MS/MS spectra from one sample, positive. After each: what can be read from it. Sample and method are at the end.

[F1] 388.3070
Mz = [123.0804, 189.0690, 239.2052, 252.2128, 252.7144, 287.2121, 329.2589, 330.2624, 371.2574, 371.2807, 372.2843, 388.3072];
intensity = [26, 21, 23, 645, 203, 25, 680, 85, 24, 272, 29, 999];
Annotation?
Unknown. RT 5.5 min.

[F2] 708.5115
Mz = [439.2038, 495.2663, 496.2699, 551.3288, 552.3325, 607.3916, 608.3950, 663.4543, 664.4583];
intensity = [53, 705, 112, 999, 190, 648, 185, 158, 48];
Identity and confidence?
Unassigned. RT 8.5 min.

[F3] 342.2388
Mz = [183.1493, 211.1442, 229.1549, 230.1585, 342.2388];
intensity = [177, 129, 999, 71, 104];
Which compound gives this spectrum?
diprotin A, CCC(C)C(N)C(=O)N1CCCC1C(=O)NC(C(=O)O)C(C)CC or a close isomer (C17H31N3O4, [M+H]+). Likely class: Carboxylic acids and derivatives. Confidence 0.97. RT 3.2 min.
Structure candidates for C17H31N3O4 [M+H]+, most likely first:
diprotin A, CCC(C)C(N)C(=O)N1CCCC1C(=O)NC(C(=O)O)C(C)CC 0.19
Leu-Pro-Ile, CCC(C)C(NC(=O)C1CCCN1C(=O)C(N)CC(C)C)C(=O)O 0.07
Ile-Pro-Leu, CCC(C)C(N)C(=O)N1CCCC1C(=O)NC(CC(C)C)C(=O)O 0.06
Leu-Pro-Leu, CC(C)CC(N)C(=O)N1CCCC1C(=O)NC(CC(C)C)C(=O)O 0.05
other 0.63

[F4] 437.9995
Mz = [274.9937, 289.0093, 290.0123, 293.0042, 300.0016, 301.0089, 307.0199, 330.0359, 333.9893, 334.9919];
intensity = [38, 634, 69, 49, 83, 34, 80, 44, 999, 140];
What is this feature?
No confident match or formula. RT 4.3 min.

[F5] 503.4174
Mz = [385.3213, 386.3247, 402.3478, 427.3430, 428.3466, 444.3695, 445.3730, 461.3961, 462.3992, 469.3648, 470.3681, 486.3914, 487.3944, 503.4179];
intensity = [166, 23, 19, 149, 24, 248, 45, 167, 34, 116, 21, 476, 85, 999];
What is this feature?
C26H55N4O5+ fits the precursor and fragments; [M+H]+ of C26H54N4O5. Structure not assigned. RT 5.5 min.

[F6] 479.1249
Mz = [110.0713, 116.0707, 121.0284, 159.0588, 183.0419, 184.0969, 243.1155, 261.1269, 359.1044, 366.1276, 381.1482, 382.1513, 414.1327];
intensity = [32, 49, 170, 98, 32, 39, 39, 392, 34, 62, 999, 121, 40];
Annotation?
No annotation. RT 2.8 min.

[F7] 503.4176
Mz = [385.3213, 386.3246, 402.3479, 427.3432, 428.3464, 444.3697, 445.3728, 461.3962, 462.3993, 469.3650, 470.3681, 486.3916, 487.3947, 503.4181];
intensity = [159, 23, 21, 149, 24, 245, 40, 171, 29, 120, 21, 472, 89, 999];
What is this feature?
Formula only (level 4): C26H54N4O5, [M+H]+. RT 5.4 min.

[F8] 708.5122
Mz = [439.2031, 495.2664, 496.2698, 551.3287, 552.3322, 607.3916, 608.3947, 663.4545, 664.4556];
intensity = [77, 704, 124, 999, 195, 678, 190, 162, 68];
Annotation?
Unknown. RT 8.4 min.

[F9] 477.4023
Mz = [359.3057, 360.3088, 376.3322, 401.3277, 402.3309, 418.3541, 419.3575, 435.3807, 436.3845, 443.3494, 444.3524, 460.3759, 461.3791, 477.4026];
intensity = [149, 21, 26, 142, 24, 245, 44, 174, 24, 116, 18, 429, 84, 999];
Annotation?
Unknown. RT 5.3 min.

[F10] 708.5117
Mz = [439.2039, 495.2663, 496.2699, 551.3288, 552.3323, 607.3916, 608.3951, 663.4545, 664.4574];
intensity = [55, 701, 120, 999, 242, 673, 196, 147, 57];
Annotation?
No confident match or formula. RT 8.6 min.

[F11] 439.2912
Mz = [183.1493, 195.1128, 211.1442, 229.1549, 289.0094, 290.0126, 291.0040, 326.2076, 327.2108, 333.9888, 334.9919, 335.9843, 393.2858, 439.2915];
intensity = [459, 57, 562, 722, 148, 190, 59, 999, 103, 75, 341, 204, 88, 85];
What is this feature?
Likely formula C22H38N4O5 ([M+H]+, ion C22H39N4O5+). Likely class: Polypeptides. Confidence 0.96. RT 3.6 min.
Structure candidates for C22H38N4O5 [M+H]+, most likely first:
CC(C)CC(N)C(=O)N1CCCC1C(=O)N1CCCC1C(=O)NC(CC(C)C)C(=O)O 0.09
CCC(C)C(N)C(=O)N1CCCC1C(=O)N1CCCC1C(=O)NC(CC(C)C)C(=O)O (in silico) 0.07
CCC(C)C(NC(=O)C1CCCN1C(=O)C1CCCN1C(=O)C(N)CC(C)C)C(=O)O (in silico) 0.04
CCC(C)C(N)C(=O)N1CCCC1C(=O)N1CCCC1C(=O)NC(C(=O)O)C(C)CC (in silico) 0.04
other 0.76

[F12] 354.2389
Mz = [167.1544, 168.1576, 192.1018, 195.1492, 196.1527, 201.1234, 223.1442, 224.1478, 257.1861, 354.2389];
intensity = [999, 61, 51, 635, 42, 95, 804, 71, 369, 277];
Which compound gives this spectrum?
Assigned ions: 257.1861 C13H25N2O3+, 223.1442 C12H19N2O2+, 201.1234 C9H17N2O3+, 195.1492 C11H19N2O+, 192.1018 C11H14NO2+, 167.1544 C10H19N2+. Likely formula C18H31N3O4 ([M+H]+, ion C18H32N3O4+). Likely class: Carboxylic acids and derivatives. Confidence 0.92. RT 3.1 min.

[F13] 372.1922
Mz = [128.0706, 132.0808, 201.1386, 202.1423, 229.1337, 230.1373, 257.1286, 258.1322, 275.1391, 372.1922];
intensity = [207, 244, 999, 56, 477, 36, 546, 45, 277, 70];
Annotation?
Fragments: 257.1286 C15H17N2O2+, 201.1386 C13H17N2+. Likely formula C20H25N3O4 ([M+H]+, ion C20H26N3O4+). Likely class: Carboxylic acids and derivatives. Confidence 0.98. RT 2.8 min.

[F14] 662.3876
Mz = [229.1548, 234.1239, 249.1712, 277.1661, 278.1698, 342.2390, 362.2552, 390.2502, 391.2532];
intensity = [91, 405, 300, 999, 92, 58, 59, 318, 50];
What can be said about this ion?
Not annotated. RT 3.9 min.

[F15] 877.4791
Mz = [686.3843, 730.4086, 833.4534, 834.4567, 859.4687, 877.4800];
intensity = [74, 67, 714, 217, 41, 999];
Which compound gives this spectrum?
Likely formula C43H66N8O10 ([M+Na]+, ion C43H66N8NaO10+). Confidence 0.96. RT 3.7 min.

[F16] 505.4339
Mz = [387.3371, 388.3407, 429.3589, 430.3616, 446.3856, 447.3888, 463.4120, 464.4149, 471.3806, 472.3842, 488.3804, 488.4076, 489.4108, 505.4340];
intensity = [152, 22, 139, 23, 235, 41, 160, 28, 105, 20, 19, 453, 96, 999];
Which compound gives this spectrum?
Unknown. RT 6.4 min.

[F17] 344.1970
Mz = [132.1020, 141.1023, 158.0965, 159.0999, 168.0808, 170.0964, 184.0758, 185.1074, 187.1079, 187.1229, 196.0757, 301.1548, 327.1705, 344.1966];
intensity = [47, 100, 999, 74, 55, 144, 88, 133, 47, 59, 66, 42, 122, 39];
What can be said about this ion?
Likely formula C19H25N3O3 ([M+H]+, ion C19H26N3O3+). Likely class: Carboxylic acids and derivatives. Confidence 1.00. RT 3.4 min.
Structure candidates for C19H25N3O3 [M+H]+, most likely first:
CCC(C)C(NC(=O)C1Cc2c([nH]c3ccccc23)C(C)N1)C(=O)O (in silico) 0.11
CC(C)CC(NC(=O)C1Cc2c([nH]c3ccccc23)C(C)N1)C(=O)O (in silico) 0.03
other 0.86

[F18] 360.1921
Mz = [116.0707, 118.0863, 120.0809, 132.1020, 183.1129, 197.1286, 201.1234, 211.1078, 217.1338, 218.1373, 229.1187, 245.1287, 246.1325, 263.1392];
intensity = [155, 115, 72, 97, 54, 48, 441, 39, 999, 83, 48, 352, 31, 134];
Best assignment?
Likely formula C19H25N3O4 ([M+H]+, ion C19H26N3O4+). Likely class: Polypeptides. Confidence 0.96. RT 2.8 min.
Structure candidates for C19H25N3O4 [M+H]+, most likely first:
Pro-Phe-Pro, O=C(NC(Cc1ccccc1)C(=O)N1CCCC1C(=O)O)C1CCCN1 0.46
Phe-Pro-Pro, NC(Cc1ccccc1)C(=O)N1CCCC1C(=O)N1CCCC1C(=O)O 0.19
other 0.35

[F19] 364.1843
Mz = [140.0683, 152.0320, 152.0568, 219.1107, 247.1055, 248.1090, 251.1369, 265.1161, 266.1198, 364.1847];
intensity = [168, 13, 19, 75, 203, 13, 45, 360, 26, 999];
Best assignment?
Likely formula C16H27N3O5 ([M+Na]+, ion C16H27N3NaO5+). Confidence 0.96. RT 2.7 min.

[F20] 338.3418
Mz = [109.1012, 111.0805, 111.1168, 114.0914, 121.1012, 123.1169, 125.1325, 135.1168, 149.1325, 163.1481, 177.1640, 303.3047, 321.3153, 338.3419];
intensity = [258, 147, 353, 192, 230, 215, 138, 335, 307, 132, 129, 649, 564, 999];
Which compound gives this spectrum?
Lipid FA 22:1 amide (C22H43NO, [M+H]+), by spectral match. (fatty acid amide). RT 8.9 min.

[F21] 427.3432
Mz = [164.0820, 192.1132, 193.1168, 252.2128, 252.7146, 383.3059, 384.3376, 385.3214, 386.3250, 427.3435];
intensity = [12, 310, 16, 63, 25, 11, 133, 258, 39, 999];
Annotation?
Precursor ion composition C26H43N4O+; no structure assigned. RT 5.5 min.

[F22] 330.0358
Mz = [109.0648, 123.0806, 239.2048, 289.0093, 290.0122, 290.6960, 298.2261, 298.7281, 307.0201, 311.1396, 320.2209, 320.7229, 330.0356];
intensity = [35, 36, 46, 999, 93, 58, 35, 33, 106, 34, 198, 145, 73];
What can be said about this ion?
No confident match or formula. RT 5.1 min.

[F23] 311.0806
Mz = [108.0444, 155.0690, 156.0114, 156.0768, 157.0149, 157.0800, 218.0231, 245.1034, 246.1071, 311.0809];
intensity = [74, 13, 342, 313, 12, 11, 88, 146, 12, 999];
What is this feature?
Sulfadimethoxine, C12H14N4O4S, [M+H]+, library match (level 2). SMILES COc1cc(NS(=O)(=O)c2ccc(N)cc2)nc(OC)n1. Belongs to Benzenoids / Benzene and substituted derivatives. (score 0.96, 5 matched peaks). RT 3.8 min.

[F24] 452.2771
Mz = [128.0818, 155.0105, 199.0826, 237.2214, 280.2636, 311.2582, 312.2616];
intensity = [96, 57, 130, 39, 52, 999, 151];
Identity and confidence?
Fragments: 311.2582 C19H35O3+, 280.2636 C18H34NO+, 155.0105 C3H8O5P+. LPE 16:1, C21H42NO7P, [M+H]+; lysophosphatidylethanolamine by its class-specific fragments. RT 6.9 min.

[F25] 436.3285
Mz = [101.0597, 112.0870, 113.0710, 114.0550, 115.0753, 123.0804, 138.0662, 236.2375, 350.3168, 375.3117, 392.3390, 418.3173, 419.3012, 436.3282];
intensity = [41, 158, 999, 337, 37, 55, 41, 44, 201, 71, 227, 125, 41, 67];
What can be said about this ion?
Main product ions: 392.3390 C22H42N5O+, 114.0550 C5H8NO2+, 113.0710 C5H9N2O+. Ion formula probably C23H42N5O3+. Confidence 0.86. RT 6.5 min.
Structure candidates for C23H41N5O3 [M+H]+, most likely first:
NC(N)=NCC(=CC(=O)O)C(CCCCCCCCCCCCCO)NC1=NC=CC1 0.43
other 0.57

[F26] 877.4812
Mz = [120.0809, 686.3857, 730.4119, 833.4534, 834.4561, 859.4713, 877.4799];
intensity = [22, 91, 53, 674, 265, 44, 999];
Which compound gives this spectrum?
Likely formula C43H66N8O10 ([M+Na]+, ion C43H66N8NaO10+). Confidence 0.96. RT 3.8 min.

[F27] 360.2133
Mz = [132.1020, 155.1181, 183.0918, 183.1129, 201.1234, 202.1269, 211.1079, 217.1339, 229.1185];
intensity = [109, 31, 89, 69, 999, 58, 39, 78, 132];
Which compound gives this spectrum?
Likely formula C16H29N3O6 ([M+H]+, ion C16H30N3O6+). Confidence 0.99. RT 2.9 min.

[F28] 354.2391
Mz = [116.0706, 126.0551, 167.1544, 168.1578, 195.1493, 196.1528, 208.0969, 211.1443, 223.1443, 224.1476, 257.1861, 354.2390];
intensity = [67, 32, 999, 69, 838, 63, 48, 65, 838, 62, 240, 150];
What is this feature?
Likely formula C18H31N3O4 ([M+H]+, ion C18H32N3O4+). Likely class: Carboxylic acids and derivatives. Confidence 0.92. RT 2.8 min.

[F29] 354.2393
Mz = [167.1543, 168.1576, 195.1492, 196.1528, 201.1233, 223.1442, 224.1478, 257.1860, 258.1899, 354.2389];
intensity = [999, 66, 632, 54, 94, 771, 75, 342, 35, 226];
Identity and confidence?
Likely formula C18H31N3O4 ([M+H]+, ion C18H32N3O4+). Likely class: Carboxylic acids and derivatives. Confidence 0.92. RT 3.0 min.

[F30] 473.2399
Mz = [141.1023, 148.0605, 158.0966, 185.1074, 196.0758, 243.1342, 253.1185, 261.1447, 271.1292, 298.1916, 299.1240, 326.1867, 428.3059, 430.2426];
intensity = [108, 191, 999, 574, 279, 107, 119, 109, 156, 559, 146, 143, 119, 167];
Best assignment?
Fragments: 185.1074 C12H13N2+, 158.0966 C11H12N+. Likely formula C24H32N4O6 ([M+H]+, ion C24H33N4O6+). Confidence 0.97. RT 2.9 min.

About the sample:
Species: Flavobacterium sp. GV063
Instrument: Q Exactive
Method: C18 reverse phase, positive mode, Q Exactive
Strain: Flavobacterium sp. GV063
Material: culture supernatant
Medium: R2A
Extract: methanol-water (1:1)
Title: Populus trees 153 microbial isolates
Tags: Populus tree, Plant-microbiome
